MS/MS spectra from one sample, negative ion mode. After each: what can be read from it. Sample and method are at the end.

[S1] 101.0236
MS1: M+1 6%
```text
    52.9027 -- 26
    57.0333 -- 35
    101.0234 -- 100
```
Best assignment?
The ion is C4H5O3-. Confidence 1.00. RT 0.5 min. Collision energy 57.
Assigned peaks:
- 57.0333 C3H5O-
- 101.0234 precursor

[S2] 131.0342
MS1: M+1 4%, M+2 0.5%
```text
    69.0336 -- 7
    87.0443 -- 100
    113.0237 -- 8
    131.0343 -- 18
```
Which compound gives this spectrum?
The ion is C5H7O4-. Confidence 1.00. RT 0.8 min. Collision energy 57.
Assigned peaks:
- 69.0336 C4H5O-
- 87.0443 C4H7O2-
- 113.0237 C5H5O3-
- 131.0343 precursor

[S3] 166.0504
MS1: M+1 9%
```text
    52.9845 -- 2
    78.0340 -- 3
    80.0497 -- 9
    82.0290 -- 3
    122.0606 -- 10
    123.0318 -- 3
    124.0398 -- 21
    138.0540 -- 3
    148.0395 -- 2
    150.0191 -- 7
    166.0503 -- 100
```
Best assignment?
Likely formula C8H9NO3 ([M-H]-, ion C8H8NO3-). Confidence 1.00. RT 0.4 min. Collision energy 57.
Assigned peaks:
- 78.0340 C5H4N-
- 80.0497 C5H6N-
- 82.0290 C4H4NO-
- 122.0606 C7H8NO-
- 124.0398 C6H6NO2-
- 138.0540 C7H8NO2-
- 148.0395 C8H6NO2-
- 150.0191 C7H4NO3-
- 166.0503 precursor

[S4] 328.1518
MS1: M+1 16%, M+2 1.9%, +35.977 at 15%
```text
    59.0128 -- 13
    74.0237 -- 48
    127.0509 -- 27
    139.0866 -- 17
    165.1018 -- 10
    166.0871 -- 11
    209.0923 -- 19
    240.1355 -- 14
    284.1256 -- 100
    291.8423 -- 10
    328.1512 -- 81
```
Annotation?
Likely formula C14H23N3O6 ([M-H]-, ion C14H22N3O6-). Likely class: Polypeptides. Confidence 0.98. RT 2.4 min. Collision energy 57.
Ranked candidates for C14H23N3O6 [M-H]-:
- CC(C)C(NC(=O)C1CCC(=O)N1)C(=O)NC(C(=O)O)C(C)O (in silico), p=0.16
- other, p=0.84
Assigned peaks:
- 59.0128 C2H3O2-
- 74.0237 C2H4NO2-
- 127.0509 C5H7N2O2-
- 139.0866 C7H11N2O-
- 165.1018 C9H13N2O-
- 166.0871 C9H12NO2-
- 209.0923 C10H13N2O3-
- 284.1256 C12H18N3O5-
- 328.1512 precursor

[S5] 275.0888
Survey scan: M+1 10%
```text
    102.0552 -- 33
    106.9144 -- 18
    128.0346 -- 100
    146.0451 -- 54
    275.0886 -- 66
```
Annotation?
The ion is C10H15N2O7-. Likely class: Carboxylic acids and derivatives. Confidence 1.00. RT 2.9 min. Collision energy 57.
Assigned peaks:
- 102.0552 C4H8NO2-
- 128.0346 C5H6NO3-
- 146.0451 C5H8NO4-
- 275.0886 precursor

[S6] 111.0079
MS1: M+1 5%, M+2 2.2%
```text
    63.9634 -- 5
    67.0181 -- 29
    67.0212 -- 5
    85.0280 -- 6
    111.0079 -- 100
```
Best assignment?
Likely formula C5H4O3 ([M-H]-, ion C5H3O3-). Confidence 0.98. RT 2.9 min. Collision energy 57.
Ranked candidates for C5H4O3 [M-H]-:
- 3-Furoic acid, O=C(O)c1ccoc1, p=0.41
- other, p=0.59
Assigned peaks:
- 67.0181 C4H3O-
- 111.0079 precursor

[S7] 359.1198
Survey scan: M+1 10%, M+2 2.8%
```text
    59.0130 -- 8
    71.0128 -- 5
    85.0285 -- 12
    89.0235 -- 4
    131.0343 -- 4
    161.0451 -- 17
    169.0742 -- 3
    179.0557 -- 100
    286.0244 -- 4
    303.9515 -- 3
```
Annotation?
The ion is C12H23O12-. Likely class: Organooxygen compounds. Confidence 0.99. RT 2.7 min. Collision energy 57.
Assigned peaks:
- 59.0130 C2H3O2-
- 71.0128 C3H3O2-
- 85.0285 C4H5O2-
- 89.0235 C3H5O3-
- 161.0451 C6H9O5-
- 179.0557 C6H11O6-

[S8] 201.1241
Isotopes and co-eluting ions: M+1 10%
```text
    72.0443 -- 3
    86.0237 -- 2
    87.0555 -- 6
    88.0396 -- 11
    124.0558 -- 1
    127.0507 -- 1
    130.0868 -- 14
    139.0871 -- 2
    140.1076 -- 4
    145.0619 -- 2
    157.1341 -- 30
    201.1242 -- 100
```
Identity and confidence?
The ion is C9H17N2O3-. Likely class: Carboxylic acids and derivatives. Confidence 0.99. RT 2.5 min. Collision energy 57.
Assigned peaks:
- 72.0443 C3H6NO-
- 86.0237 C3H4NO2-
- 87.0555 C3H7N2O-
- 88.0396 C3H6NO2-
- 127.0507 C5H7N2O2-
- 130.0868 C6H12NO2-
- 139.0871 C7H11N2O-
- 140.1076 C8H14NO-
- 145.0619 C5H9N2O3-
- 157.1341 C8H17N2O-
- 201.1242 precursor

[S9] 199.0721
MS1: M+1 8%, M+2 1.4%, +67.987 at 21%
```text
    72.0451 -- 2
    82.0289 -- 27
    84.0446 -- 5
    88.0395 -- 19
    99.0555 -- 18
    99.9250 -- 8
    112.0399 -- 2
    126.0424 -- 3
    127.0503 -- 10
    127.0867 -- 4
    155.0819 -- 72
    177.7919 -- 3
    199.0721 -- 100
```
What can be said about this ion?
The ion is C8H11N2O4-. Likely class: Carboxylic acids and derivatives. Confidence 1.00. RT 2.5 min. Collision energy 57.
Assigned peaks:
- 82.0289 C4H4NO-
- 84.0446 C4H6NO-
- 88.0395 C3H6NO2-
- 99.0555 C4H7N2O-
- 127.0503 C5H7N2O2-
- 127.0867 C6H11N2O-
- 155.0819 C7H11N2O2-
- 199.0721 precursor

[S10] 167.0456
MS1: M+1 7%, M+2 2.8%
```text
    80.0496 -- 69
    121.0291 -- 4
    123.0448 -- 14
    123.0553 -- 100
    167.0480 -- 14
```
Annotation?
Likely formula C7H8N2O3 ([M-H]-, ion C7H7N2O3-). Confidence 0.98. RT 0.5 min. Collision energy 57.
Assigned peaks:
- 80.0496 C5H6N-
- 123.0553 C6H7N2O-

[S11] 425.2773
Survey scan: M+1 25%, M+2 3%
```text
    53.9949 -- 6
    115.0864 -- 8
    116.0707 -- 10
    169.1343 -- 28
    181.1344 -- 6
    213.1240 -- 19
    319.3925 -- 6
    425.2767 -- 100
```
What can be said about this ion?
Likely formula C21H38N4O5 ([M-H]-, ion C21H37N4O5-). Likely class: Polypeptides. Confidence 0.95. RT 2.1 min. Collision energy 57.
Ranked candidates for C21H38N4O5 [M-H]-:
- CC(C)CC(NC(=O)C(N)C(C)C)C(=O)N1CCCC1C(=O)NC(C(=O)O)C(C)C, p=0.10
- CCC(C)C(NC(=O)C(N)C(C)C)C(=O)N1CCCC1C(=O)NC(C(=O)O)C(C)C (in silico), p=0.09
- other, p=0.81
Assigned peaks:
- 115.0864 C5H11N2O-
- 116.0707 C5H10NO2-
- 169.1343 C9H17N2O-
- 181.1344 C10H17N2O-
- 213.1240 C10H17N2O3-
- 425.2767 precursor

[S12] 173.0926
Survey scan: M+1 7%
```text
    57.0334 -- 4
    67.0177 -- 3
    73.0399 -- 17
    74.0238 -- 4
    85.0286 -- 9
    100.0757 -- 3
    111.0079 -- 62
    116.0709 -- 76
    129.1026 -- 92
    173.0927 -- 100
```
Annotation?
Tentative: Gly-Val (C7H14N2O3, [M-H]-), CC(C)C(N=C(O)CN)C(=O)O, or a close isomer. Class: Organic acids and derivatives > Carboxylic acids and derivatives. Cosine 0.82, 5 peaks. RT 2.6 min. Collision energy 57.
Assigned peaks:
- 73.0399 C2H5N2O-
- 100.0757 C5H10NO-
- 116.0709 C5H10NO2-
- 129.1026 C6H13N2O-
- 173.0927 precursor

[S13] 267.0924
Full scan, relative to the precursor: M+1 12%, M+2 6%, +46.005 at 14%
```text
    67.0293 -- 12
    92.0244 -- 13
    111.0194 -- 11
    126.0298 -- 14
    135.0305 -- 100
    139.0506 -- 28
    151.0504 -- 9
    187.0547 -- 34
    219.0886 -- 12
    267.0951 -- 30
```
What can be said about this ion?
Ion formula probably C11H15N4O2S-. Confidence 0.58. RT 2.1 min. Collision energy 57.
Ranked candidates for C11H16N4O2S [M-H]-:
- CSCCC1NC(=O)C(Cc2cnc[nH]2)NC1=O (in silico), p=0.14
- other, p=0.86
Assigned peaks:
- 67.0293 C3H3N2-
- 92.0244 C4H2N3-
- 111.0194 C4H3N2O2-
- 126.0298 C4H4N3O2-
- 135.0305 C5H3N4O-
- 139.0506 C6H7N2O2-
- 151.0504 C7H7N2O2-
- 187.0547 C7H11N2O2S-
- 219.0886 C10H11N4O2-

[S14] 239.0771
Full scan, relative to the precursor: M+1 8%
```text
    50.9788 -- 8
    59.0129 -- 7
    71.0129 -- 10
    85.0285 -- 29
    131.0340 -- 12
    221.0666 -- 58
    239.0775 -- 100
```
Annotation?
Likely formula C8H16O8 ([M-H]-, ion C8H15O8-). Confidence 0.97. RT 2.8 min. Collision energy 57.
Ranked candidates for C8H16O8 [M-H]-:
- 2,4,5,6,7,8-hexahydroxyoctanoic acid, O=C(O)C(O)CC(O)C(O)C(O)C(O)CO (in silico), p=0.09
- 3,4,5,6,7,8-hexahydroxyoctanoic acid, O=C(O)CC(O)C(O)C(O)C(O)C(O)CO, p=0.05
- O=C(O)C(O)(CC(O)CO)C(O)C(O)CO (in silico), p=0.03
- other, p=0.83
Assigned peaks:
- 59.0129 C2H3O2-
- 71.0129 C3H3O2-
- 85.0285 C4H5O2-
- 131.0340 C5H7O4-
- 221.0666 C8H13O7-
- 239.0775 precursor

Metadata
MS platform: Thermo Q Exactive HF hybrid Orbitrap
Study design: Brain Heart Infusion bacterial growth medium was spiked with individual drugs to test whether drugs remain intact. These medium-only samples were compared with drug-treated stool-derived communities from another study. Each drug was run in positive and negative HILIC mode.
Run details: dose: 20 µM; medium: Brain Heart Infusion; treatment: vehicle (DMSO); run type: medium control; material: bacterial growth medium
Data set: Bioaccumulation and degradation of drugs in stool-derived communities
